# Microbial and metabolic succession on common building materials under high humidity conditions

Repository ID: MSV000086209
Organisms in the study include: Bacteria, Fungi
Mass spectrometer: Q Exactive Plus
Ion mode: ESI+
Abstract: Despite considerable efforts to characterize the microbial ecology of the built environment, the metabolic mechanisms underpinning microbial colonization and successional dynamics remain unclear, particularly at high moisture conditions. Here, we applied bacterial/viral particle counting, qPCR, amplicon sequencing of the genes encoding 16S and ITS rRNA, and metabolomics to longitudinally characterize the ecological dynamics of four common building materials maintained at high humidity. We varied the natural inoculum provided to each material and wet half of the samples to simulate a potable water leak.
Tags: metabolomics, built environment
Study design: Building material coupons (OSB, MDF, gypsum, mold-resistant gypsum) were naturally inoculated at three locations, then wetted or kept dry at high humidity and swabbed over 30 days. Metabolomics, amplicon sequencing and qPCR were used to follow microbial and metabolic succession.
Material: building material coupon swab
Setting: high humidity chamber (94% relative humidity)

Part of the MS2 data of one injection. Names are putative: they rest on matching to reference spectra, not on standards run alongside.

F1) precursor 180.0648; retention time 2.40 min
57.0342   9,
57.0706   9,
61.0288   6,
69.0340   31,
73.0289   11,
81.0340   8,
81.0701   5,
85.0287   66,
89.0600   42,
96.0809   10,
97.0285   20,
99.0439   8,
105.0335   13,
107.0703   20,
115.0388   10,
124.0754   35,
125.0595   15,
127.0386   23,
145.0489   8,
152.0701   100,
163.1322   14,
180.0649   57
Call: Composition C9H10NO3+; not identified further.
Peak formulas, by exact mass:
- m/z 57.0342 C3H5O+ (loss of C6H5NO2)
- m/z 61.0288 C2H5O2+ (loss of C7H5NO)
- m/z 69.0340 C4H5O+ (loss of C5H5NO2)
- m/z 73.0289 C3H5O2+ (loss of C6H5NO)
- m/z 81.0340 C5H5O+ (loss of C4H5NO2)
- m/z 81.0701 C6H9+ (loss of C3HNO3)
- m/z 85.0287 C4H5O2+ (loss of C5H5NO)
- m/z 96.0809 C6H10N+ (loss of C3O3)
- m/z 97.0285 C5H5O2+ (loss of C4H5NO)
- m/z 99.0439 C5H7O2+ (loss of C4H3NO)
- m/z 105.0335 C7H5O+ (loss of C2H5NO2)
- m/z 115.0388 C5H7O3+ (loss of C4H3N)
- m/z 124.0754 C7H10NO+ (loss of C2O2)
- m/z 125.0595 C7H9O2+ (loss of C2HNO)
- m/z 127.0386 C6H7O3+ (loss of C3H3N)
- m/z 152.0701 C8H10NO2+ (loss of CO)
- m/z 180.0649 C9H10NO3+ precursor

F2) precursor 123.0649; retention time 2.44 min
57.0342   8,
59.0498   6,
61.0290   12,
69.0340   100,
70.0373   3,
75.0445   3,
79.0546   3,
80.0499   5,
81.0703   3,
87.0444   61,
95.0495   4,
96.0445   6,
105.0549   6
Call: Putatively Erythritol (C4H10O4, [M+H]+): C(O)C(O)C(O)CO Regioisomers cannot be ruled out by MS2. Compound class: Organic oxygen compounds > Organooxygen compounds.
Peak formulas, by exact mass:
- m/z 57.0342 C3H5O+ (loss of CH6O3)
- m/z 59.0498 C3H7O+ (loss of CH2O2 + H2O)
- m/z 61.0290 C2H5O2+ (loss of C2H6O2)
- m/z 69.0340 C4H5O+ (loss of 3 H2O)
- m/z 87.0444 C4H7O2+ (loss of 2 H2O)
- m/z 105.0549 C4H9O3+ (loss of H2O)

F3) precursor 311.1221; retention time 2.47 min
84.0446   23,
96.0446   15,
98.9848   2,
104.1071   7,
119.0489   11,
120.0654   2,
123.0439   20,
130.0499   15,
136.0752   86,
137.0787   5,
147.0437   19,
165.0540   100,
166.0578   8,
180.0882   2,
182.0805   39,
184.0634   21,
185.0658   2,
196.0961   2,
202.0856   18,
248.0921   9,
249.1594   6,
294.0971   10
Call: Glutamyltyrosine, C14H18N2O6, [M+H]+, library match (level 2). SMILES C(=O)(O)C(Cc1ccc(O)cc1)NC(=O)CCC(N)C(=O)O.
Peak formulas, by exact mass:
- m/z 84.0446 C4H6NO+
- m/z 119.0489 C8H7O+ (loss of C6H12N2O5)
- m/z 123.0439 C7H7O2+ (loss of C7H12N2O4)
- m/z 130.0499 C5H8NO3+ (*C(=O)CCC(N)C(=O)O)
- m/z 136.0752 C8H10NO+ tyrosine immonium
- m/z 147.0437 C9H7O2+ (loss of C5H12N2O4)
- m/z 165.0540 C9H9O3+ (*C(Cc1ccc(O)cc1)C(=O)O)
- m/z 182.0805 C9H12NO3+ (*NC(Cc1ccc(O)cc1)C(=O)O)
- m/z 202.0856 C12H12NO2+ (loss of C2H7NO4)
- m/z 248.0921 C13H14NO4+ (loss of CH5NO2)
- m/z 294.0971 C14H16NO6+ (loss of NH3)

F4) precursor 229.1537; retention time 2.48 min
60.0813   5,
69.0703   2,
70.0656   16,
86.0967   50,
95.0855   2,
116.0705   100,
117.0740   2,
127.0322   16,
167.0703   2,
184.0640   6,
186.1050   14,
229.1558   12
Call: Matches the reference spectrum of H-Ile-Pro-OH. Formula C11H20N2O3, ion [M+H]+, structure CCC(C)C(N)C(=O)N1CCCC1C(=O)O. Isomers are not excluded.
Peak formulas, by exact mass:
- m/z 69.0703 C5H9+ (loss of C6H12N2O3)
- m/z 70.0656 C4H8N+ (loss of C7H13NO3)
- m/z 86.0967 C5H12N+ (loss of C6H9NO3)
- m/z 116.0705 C5H10NO2+ (loss of C6H11NO)
- m/z 229.1558 C11H21N2O3+ precursor

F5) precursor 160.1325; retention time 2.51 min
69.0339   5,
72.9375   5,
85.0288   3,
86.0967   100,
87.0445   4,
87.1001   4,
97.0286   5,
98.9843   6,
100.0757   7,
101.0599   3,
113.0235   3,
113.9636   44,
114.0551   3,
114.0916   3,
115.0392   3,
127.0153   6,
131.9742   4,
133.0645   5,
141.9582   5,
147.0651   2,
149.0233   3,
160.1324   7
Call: Composition C8H18NO2+; not identified further.
Peak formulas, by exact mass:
- m/z 69.0339 C4H5O+ (loss of C4H13NO)
- m/z 86.0967 C5H12N+ (loss of C3H6O2)
- m/z 87.0445 C4H7O2+ (loss of C4H11N)
- m/z 100.0757 C5H10NO+ (loss of C3H8O)
- m/z 160.1324 C8H18NO2+ precursor

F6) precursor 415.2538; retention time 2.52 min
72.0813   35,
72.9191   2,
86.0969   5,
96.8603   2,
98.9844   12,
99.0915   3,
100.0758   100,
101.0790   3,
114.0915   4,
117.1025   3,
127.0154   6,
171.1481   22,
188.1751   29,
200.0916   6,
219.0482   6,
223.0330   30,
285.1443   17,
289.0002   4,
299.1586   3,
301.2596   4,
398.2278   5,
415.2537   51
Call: C19H35N4O6+; most likely C19H34N4O6 as [M+H]+. No structure assigned.
Peak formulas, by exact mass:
- m/z 72.0813 C4H10N+
- m/z 86.0969 C5H12N+
- m/z 100.0758 C5H10NO+
- m/z 171.1481 C9H19N2O+
- m/z 188.1751 C9H22N3O+
- m/z 200.0916 C9H14NO4+
- m/z 285.1443 C13H21N2O5+ (loss of C6H14N2O)
- m/z 398.2278 C19H32N3O6+ (loss of NH3)
- m/z 415.2537 C19H35N4O6+ precursor

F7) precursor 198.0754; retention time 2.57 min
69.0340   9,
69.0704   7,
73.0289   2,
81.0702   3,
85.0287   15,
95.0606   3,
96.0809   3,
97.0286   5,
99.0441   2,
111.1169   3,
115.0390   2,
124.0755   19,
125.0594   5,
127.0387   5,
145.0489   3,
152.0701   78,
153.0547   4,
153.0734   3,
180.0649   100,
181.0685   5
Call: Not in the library, but it fragments like Phloroglucinol (Oc1cc(O)cc(O)c1) offset by +71.0371 = +C3H5NO. 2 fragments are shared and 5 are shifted. Likely C9H11NO4, observed as [M+H]+. The scaffold is a hypothesis.
Peak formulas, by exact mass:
- m/z 99.0441 C5H7O2+ (loss of C4H5NO2)
- m/z 124.0755 C7H10NO+ (loss of C2H2O3)
- m/z 127.0387 C6H7O3+ (loss of C3H5NO)
- m/z 152.0701 C8H10NO2+ (loss of CH2O2)
- m/z 180.0649 C9H10NO3+ (loss of H2O)

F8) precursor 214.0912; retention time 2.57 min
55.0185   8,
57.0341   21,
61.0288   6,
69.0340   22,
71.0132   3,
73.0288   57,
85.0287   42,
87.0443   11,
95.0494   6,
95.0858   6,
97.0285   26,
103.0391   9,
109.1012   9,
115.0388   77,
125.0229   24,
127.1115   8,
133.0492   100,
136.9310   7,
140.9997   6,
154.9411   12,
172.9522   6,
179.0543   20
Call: C6H16NO7+; most likely C6H12O7 as [M+NH4]+. No structure assigned.
Structure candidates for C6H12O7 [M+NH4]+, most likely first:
- Gluconic acid, O=C(O)C(O)C(O)C(O)C(O)CO: 49%
- 1-(dioxiran-3-yl)pentane-1,2,3,4,5-pentol, OCC(O)C(O)C(O)C(O)C1OO1: 7%
- 2,3,4,4,5-pentahydroxyhexanoic acid, CC(O)C(O)(O)C(O)C(O)C(=O)O: 6%
- 2,3,4,4,6-pentahydroxyhexanoic acid, O=C(O)C(O)C(O)C(O)(O)CCO: 6%
- none of these: 32%
Peak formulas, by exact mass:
- m/z 55.0185 C3H3O+ (loss of C3H13NO6)
- m/z 57.0341 C3H5O+ (loss of C3H11NO6)
- m/z 61.0288 C2H5O2+ (loss of C4H11NO5)
- m/z 69.0340 C4H5O+ (loss of C2H11NO6)
- m/z 73.0288 C3H5O2+ (loss of C3H11NO5)
- m/z 85.0287 C4H5O2+ (loss of C2H11NO5)
- m/z 87.0443 C4H7O2+ (loss of C2H9NO5)
- m/z 97.0285 C5H5O2+ (loss of CH11NO5)
- m/z 103.0391 C4H7O3+ (loss of C2H9NO4)
- m/z 115.0388 C5H7O3+ (loss of CH9NO4)
- m/z 125.0229 C6H5O3+ (loss of H11NO4)
- m/z 133.0492 C5H9O4+ (loss of CH7NO3)
- m/z 179.0543 C6H11O6+ (loss of H2O + NH3)

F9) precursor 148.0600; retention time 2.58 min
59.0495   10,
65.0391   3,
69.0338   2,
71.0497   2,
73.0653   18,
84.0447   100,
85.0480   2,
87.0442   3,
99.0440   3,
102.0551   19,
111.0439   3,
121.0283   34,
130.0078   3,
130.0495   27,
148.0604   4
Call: Composition C5H10NO4+; not identified further. Class: Carboxylic acids and derivatives.
Peak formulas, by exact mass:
- m/z 59.0495 C3H7O+ (loss of C2H3NO3)
- m/z 73.0653 C4H9O+ (loss of CHNO3)
- m/z 84.0447 C4H6NO+ (loss of CH2O2 + H2O)
- m/z 102.0551 C4H8NO2+ (loss of CH2O2)
- m/z 130.0495 C5H8NO3+ (loss of H2O)
- m/z 148.0604 C5H10NO4+ precursor

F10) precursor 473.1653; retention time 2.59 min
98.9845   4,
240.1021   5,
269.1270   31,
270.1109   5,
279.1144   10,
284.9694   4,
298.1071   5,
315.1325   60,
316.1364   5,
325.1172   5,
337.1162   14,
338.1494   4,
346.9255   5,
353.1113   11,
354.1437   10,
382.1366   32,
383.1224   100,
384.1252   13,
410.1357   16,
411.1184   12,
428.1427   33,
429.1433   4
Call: C22H25N4O8+; most likely C22H24N4O8 as [M+H]+. No structure assigned. Class: Carboxylic acids and derivatives.
Structure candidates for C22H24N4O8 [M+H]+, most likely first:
- NC(=O)C(O)C1NC(=O)C(N)Cc2ccc(O)c(c2)Oc2cccc(c2)CC(C(=O)O)NC1=O: 30%
- NC(=O)C(O)C1N=C(O)C(N)Cc2ccc(O)c(c2)Oc2ccc(cc2)CC(C(=O)O)N=C1O: 12%
- none of these: 58%
Peak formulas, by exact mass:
- m/z 240.1021 C15H14NO2+
- m/z 269.1270 C16H17N2O2+
- m/z 298.1071 C17H16NO4+ (loss of C5H9N3O4)
- m/z 315.1325 C17H19N2O4+ (loss of C5H6N2O4)
- m/z 325.1172 C18H17N2O4+ (loss of C4H8N2O4)
- m/z 337.1162 C16H19NO7+•
- m/z 338.1494 C19H20N3O3+ (loss of C3H5NO5)
- m/z 353.1113 C19H17N2O5+ (loss of C3H8N2O3)
- m/z 354.1437 C19H20N3O4+ (loss of C3H5NO4)
- m/z 382.1366 C17H22N2O8+•
- m/z 383.1224 C20H19N2O6+ (loss of C2H6N2O2)
- m/z 410.1357 C21H20N3O6+ (loss of CH5NO2)
- m/z 411.1184 C21H19N2O7+ (loss of CH6N2O)

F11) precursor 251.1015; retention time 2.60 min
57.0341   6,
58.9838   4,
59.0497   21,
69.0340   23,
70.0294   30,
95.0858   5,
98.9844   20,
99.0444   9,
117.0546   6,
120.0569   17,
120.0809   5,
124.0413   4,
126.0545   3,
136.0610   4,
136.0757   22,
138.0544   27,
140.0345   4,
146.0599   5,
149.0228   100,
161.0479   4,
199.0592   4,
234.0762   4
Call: Composition C12H15N2O4+; not identified further.
Peak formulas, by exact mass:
- m/z 57.0341 C3H5O+ (loss of C9H10N2O3)
- m/z 59.0497 C3H7O+ (loss of C9H8N2O3)
- m/z 69.0340 C4H5O+ (loss of C8H10N2O3)
- m/z 70.0294 C3H4NO+ (loss of C9H11NO3)
- m/z 95.0858 C7H11+ (loss of C5H4N2O4)
- m/z 99.0444 C5H7O2+ (loss of C7H8N2O2)
- m/z 117.0546 C5H9O3+ (loss of C7H6N2O)
- m/z 120.0569 C8H8O+•
- m/z 120.0809 C8H10N+ (loss of C4H5NO4)
- m/z 136.0757 C8H10NO+ (loss of C4H5NO3)
- m/z 138.0544 C7H8NO2+ (loss of C5H7NO2)
- m/z 146.0599 C9H8NO+ (loss of C3H7NO3)
- m/z 149.0228 C8H5O3+ (loss of C4H10N2O)
- m/z 234.0762 C12H12NO4+ (loss of NH3)

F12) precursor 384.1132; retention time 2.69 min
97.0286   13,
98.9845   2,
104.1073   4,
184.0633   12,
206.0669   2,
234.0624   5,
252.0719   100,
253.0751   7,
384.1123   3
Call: Level 3: C14H17N5O8 | [M+H]+ | S-N6-succinyladenosine or isomer | O=C(O)CC(Nc1ncnc2c1ncn2C1OC(CO)C(O)C1O)C(=O)O. (Nucleosides, nucleotides, and analogues / Purine nucleosides).
Peak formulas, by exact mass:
- m/z 206.0669 C8H8N5O2+ (loss of C6H10O6)
- m/z 234.0624 C9H8N5O3+ (loss of C5H10O5)
- m/z 252.0719 C9H10N5O4+ (loss of C5H8O4)
- m/z 384.1123 C14H18N5O8+ precursor

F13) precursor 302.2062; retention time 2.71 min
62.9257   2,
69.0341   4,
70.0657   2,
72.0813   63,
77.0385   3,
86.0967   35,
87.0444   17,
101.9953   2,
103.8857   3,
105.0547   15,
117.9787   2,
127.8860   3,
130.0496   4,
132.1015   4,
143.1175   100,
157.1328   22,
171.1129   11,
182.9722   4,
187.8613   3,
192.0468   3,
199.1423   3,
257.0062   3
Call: C14H28N3O4+; most likely C14H27N3O4 as [M+H]+. No structure assigned.
Structure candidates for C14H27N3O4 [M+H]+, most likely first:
- Ala-Val-Ile, CCC(C)C(NC(=O)C(NC(=O)C(C)N)C(C)C)C(=O)O: 17%
- Ala-Val-Leu, CC(C)CC(NC(=O)C(NC(=O)C(C)N)C(C)C)C(=O)O: 12%
- none of these: 71%
Peak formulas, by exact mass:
- m/z 69.0341 C4H5O+
- m/z 72.0813 C4H10N+
- m/z 86.0967 C5H12N+
- m/z 87.0444 C4H7O2+
- m/z 105.0547 C4H9O3+ (loss of C10H19N3O)
- m/z 143.1175 C7H15N2O+ (loss of C7H13NO3)
- m/z 157.1328 C8H17N2O+ (loss of C6H11NO3)
- m/z 171.1129 C8H15N2O2+ (loss of C6H13NO2)

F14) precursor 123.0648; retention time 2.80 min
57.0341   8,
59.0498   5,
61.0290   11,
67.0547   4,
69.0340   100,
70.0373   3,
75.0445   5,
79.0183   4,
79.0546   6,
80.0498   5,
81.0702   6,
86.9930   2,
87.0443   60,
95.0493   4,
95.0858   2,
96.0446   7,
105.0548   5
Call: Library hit: Erythritol; C4H10O4; [M+H]+; OCC(O)C(O)CO. (Organic oxygen compounds > Organooxygen compounds).
Peak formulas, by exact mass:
- m/z 57.0341 C3H5O+ (loss of CH6O3)
- m/z 59.0498 C3H7O+ (loss of CH2O2 + H2O)
- m/z 61.0290 C2H5O2+ (loss of C2H6O2)
- m/z 69.0340 C4H5O+ (loss of 3 H2O)
- m/z 87.0443 C4H7O2+ (loss of 2 H2O)
- m/z 105.0548 C4H9O3+ (loss of H2O)

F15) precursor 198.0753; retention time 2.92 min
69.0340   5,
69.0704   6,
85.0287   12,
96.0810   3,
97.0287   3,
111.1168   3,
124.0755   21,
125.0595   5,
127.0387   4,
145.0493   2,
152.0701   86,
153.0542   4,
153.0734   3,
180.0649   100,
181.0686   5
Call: C9H12NO4+; most likely C9H11NO4 as [M+H]+. No structure assigned.
Peak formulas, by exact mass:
- m/z 69.0340 C4H5O+ (loss of C5H7NO3)
- m/z 69.0704 C5H9+ (loss of C4H3NO4)
- m/z 85.0287 C4H5O2+ (loss of C5H7NO2)
- m/z 124.0755 C7H10NO+ (loss of C2H2O3)
- m/z 125.0595 C7H9O2+ (loss of C2H3NO2)
- m/z 127.0387 C6H7O3+ (loss of C3H5NO)
- m/z 152.0701 C8H10NO2+ (loss of CH2O2)
- m/z 180.0649 C9H10NO3+ (loss of H2O)

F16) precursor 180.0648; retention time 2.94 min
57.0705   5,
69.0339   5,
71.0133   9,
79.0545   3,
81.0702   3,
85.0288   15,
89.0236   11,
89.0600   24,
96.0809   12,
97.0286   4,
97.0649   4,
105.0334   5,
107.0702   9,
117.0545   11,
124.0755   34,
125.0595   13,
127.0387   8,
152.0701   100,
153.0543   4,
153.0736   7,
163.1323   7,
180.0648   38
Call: Composition C9H10NO3+; not identified further.
Peak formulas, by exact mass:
- m/z 69.0339 C4H5O+ (loss of C5H5NO2)
- m/z 71.0133 C3H3O2+ (loss of C6H7NO)
- m/z 85.0288 C4H5O2+ (loss of C5H5NO)
- m/z 89.0236 C3H5O3+ (loss of C6H5N)
- m/z 96.0809 C6H10N+ (loss of C3O3)
- m/z 97.0286 C5H5O2+ (loss of C4H5NO)
- m/z 105.0334 C7H5O+ (loss of C2H5NO2)
- m/z 124.0755 C7H10NO+ (loss of C2O2)
- m/z 125.0595 C7H9O2+ (loss of C2HNO)
- m/z 127.0387 C6H7O3+ (loss of C3H3N)
- m/z 152.0701 C8H10NO2+ (loss of CO)
- m/z 153.0543 C8H9O3+ (loss of HCN)
- m/z 180.0648 C9H10NO3+ precursor

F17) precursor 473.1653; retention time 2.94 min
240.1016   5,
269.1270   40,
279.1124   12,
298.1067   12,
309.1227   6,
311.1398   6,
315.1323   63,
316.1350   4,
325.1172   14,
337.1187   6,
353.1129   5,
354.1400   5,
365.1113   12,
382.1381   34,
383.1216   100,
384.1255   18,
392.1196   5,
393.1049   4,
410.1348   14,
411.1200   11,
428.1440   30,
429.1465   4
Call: C22H25N4O8+; most likely C22H24N4O8 as [M+H]+. No structure assigned. Class: Carboxylic acids and derivatives.
Structure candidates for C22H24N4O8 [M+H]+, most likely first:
- NC(=O)C(O)C1NC(=O)C(N)Cc2ccc(O)c(c2)Oc2cccc(c2)CC(C(=O)O)NC1=O: 32%
- NC(=O)C(O)C1N=C(O)C(N)Cc2ccc(O)c(c2)Oc2ccc(cc2)CC(C(=O)O)N=C1O: 12%
- none of these: 56%
Peak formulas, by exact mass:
- m/z 240.1016 C15H14NO2+
- m/z 269.1270 C16H17N2O2+
- m/z 279.1124 C17H15N2O2+ (loss of C5H10N2O6)
- m/z 298.1067 C17H16NO4+ (loss of C5H9N3O4)
- m/z 309.1227 C18H17N2O3+ (loss of C4H8N2O5)
- m/z 311.1398 C18H19N2O3+ (loss of C4H6N2O5)
- m/z 315.1323 C17H19N2O4+ (loss of C5H6N2O4)
- m/z 325.1172 C18H17N2O4+ (loss of C4H8N2O4)
- m/z 337.1187 C19H17N2O4+ (loss of C3H8N2O4)
- m/z 353.1129 C19H17N2O5+ (loss of C3H8N2O3)
- m/z 365.1113 C20H17N2O5+ (loss of C2H8N2O3)
- m/z 382.1381 C20H20N3O5+ (loss of C2H5NO3)
- m/z 383.1216 C20H19N2O6+ (loss of C2H6N2O2)
- m/z 410.1348 C21H20N3O6+ (loss of CH5NO2)
- m/z 411.1200 C21H19N2O7+ (loss of CH6N2O)
- m/z 428.1440 C21H22N3O7+ (loss of CH3NO)

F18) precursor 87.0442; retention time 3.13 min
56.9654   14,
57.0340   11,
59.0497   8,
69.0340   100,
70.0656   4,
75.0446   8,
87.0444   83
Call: Composition C4H7O2+; not identified further. May be an in-source fragment.
Peak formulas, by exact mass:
- m/z 57.0340 C3H5O+ (loss of CH2O)
- m/z 59.0497 C3H7O+ (loss of CO)
- m/z 69.0340 C4H5O+ (loss of H2O)
- m/z 87.0444 C4H7O2+ precursor

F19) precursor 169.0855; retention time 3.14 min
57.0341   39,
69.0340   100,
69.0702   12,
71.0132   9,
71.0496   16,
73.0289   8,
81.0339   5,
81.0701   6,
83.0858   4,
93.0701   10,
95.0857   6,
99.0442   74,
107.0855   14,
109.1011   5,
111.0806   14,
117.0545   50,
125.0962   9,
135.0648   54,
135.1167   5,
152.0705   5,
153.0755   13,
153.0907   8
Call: Composition C9H13O3+; not identified further.
Peak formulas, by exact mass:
- m/z 57.0341 C3H5O+ (loss of C6H8O2)
- m/z 69.0340 C4H5O+ (loss of C5H8O2)
- m/z 69.0702 C5H9+ (loss of C4H4O3)
- m/z 71.0132 C3H3O2+ (loss of C6H10O)
- m/z 71.0496 C4H7O+ (loss of C5H6O2)
- m/z 73.0289 C3H5O2+ (loss of C6H8O)
- m/z 81.0339 C5H5O+ (loss of C4H8O2)
- m/z 81.0701 C6H9+ (loss of C3H4O3)
- m/z 83.0858 C6H11+ (loss of C3H2O3)
- m/z 93.0701 C7H9+ (loss of C2H4O3)
- m/z 95.0857 C7H11+ (loss of C2H2O3)
- m/z 99.0442 C5H7O2+ (loss of C4H6O)
- m/z 107.0855 C8H11+ (loss of CH2O3)
- m/z 111.0806 C7H11O+ (loss of C2H2O2)
- m/z 117.0545 C5H9O3+ (loss of C4H4)
- m/z 125.0962 C8H13O+ (loss of CO2)

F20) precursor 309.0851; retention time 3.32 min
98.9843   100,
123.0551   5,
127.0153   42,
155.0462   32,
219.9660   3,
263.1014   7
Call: Composition C8H23O8P2+; not identified further. Class: Organic phosphoric acids and derivatives.
Structure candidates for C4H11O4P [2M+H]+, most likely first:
- Diethyl hydrogen phosphate, CCOP(=O)(O)OCC: 30%
- none of these: 70%
Peak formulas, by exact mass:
- m/z 98.9843 H4O4P+
- m/z 127.0153 C2H8O4P+ (loss of C6H15O4P)
- m/z 155.0462 C4H12O4P+ (loss of C4H11O4P)

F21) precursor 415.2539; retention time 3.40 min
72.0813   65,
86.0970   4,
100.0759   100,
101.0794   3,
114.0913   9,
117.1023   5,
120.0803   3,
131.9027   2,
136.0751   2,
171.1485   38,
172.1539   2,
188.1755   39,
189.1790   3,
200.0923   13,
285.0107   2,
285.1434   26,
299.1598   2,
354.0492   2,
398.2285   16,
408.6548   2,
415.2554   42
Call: C19H35N4O6+; most likely C19H34N4O6 as [M+H]+. No structure assigned. Class: Carboxylic acids and derivatives.
Peak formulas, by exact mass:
- m/z 72.0813 C4H10N+
- m/z 100.0759 C5H10NO+
- m/z 114.0913 C6H12NO+
- m/z 117.1023 C5H13N2O+
- m/z 171.1485 C9H19N2O+
- m/z 188.1755 C9H22N3O+
- m/z 200.0923 C9H14NO4+
- m/z 285.1434 C13H21N2O5+ (loss of C6H14N2O)
- m/z 398.2285 C19H32N3O6+ (loss of NH3)
- m/z 415.2554 C19H35N4O6+ precursor

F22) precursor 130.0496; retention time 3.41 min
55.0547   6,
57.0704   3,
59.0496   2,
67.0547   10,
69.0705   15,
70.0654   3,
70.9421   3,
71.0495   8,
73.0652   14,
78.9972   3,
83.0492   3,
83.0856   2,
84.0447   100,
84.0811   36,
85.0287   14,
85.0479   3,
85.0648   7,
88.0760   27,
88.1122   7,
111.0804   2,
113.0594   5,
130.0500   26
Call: Composition C5H8NO3+; not identified further.
Structure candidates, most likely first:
- glutamic acid, NC(CCC(=O)O)C(=O)O as [M+H-H2O]+: 30%
- Pyroglutamic acid, O=C1CCC(C(=O)O)N1 as [M+H]+: 8%
- 4-hydroxy-2,3-dihydro-1H-pyrrole-2-carboxylic acid, O=C(O)C1CC(O)=CN1 as [M+H]+: 4%
- none of these: 58%
Peak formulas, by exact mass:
- m/z 55.0547 C4H7+ (loss of CHNO3)
- m/z 71.0495 C4H7O+ (loss of CHNO2)
- m/z 84.0447 C4H6NO+ (loss of CH2O2)
- m/z 85.0287 C4H5O2+ (loss of CH3NO)
- m/z 130.0500 C5H8NO3+ precursor

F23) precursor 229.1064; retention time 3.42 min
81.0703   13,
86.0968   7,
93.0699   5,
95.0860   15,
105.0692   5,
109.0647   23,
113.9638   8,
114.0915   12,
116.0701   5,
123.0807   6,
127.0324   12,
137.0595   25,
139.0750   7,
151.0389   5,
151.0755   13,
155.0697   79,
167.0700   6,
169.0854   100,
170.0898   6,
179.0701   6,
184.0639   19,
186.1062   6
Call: C11H17O5+; most likely C11H16O5 as [M+H]+. No structure assigned.
Peak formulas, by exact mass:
- m/z 81.0703 C6H9+ (loss of C5H8O5)
- m/z 93.0699 C7H9+ (loss of C4H8O5)
- m/z 95.0860 C7H11+ (loss of C4H6O5)
- m/z 105.0692 C8H9+ (loss of C3H8O5)
- m/z 109.0647 C7H9O+ (loss of C4H8O4)
- m/z 123.0807 C8H11O+ (loss of C3H6O4)
- m/z 137.0595 C8H9O2+ (loss of C3H8O3)
- m/z 139.0750 C8H11O2+ (loss of C3H6O3)
- m/z 151.0389 C8H7O3+ (loss of C3H10O2)
- m/z 151.0755 C9H11O2+ (loss of C2H6O3)
- m/z 155.0697 C8H11O3+ (loss of C3H6O2)
- m/z 167.0700 C9H11O3+ (loss of C2H6O2)
- m/z 169.0854 C9H13O3+ (loss of C2H4O2)
- m/z 179.0701 C10H11O3+ (loss of CH6O2)

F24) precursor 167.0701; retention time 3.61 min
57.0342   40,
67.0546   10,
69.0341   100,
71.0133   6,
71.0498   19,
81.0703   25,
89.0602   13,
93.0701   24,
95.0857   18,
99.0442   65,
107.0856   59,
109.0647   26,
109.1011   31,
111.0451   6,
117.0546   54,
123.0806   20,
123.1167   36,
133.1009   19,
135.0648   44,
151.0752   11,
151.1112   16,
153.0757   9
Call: Composition C9H11O3+; not identified further.
Peak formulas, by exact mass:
- m/z 57.0342 C3H5O+ (loss of C6H6O2)
- m/z 67.0546 C5H7+ (loss of C4H4O3)
- m/z 69.0341 C4H5O+ (loss of C5H6O2)
- m/z 71.0133 C3H3O2+ (loss of C6H8O)
- m/z 71.0498 C4H7O+ (loss of C5H4O2)
- m/z 81.0703 C6H9+ (loss of C3H2O3)
- m/z 93.0701 C7H9+ (loss of C2H2O3)
- m/z 95.0857 C7H11+ (loss of C2O3)
- m/z 99.0442 C5H7O2+ (loss of C4H4O)
- m/z 109.0647 C7H9O+ (loss of C2H2O2)
- m/z 117.0546 C5H9O3+ (loss of C4H2)
- m/z 123.0806 C8H11O+ (loss of CO2)

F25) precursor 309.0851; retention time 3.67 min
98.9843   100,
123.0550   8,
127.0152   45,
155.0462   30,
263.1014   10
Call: Composition C8H23O8P2+; not identified further. Class: Organic phosphoric acids and derivatives.
Structure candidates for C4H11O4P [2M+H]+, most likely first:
- Diethyl hydrogen phosphate, CCOP(=O)(O)OCC: 30%
- none of these: 70%
Peak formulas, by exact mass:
- m/z 98.9843 H4O4P+
- m/z 127.0152 C2H8O4P+ (loss of C6H15O4P)
- m/z 155.0462 C4H12O4P+ (loss of C4H11O4P)
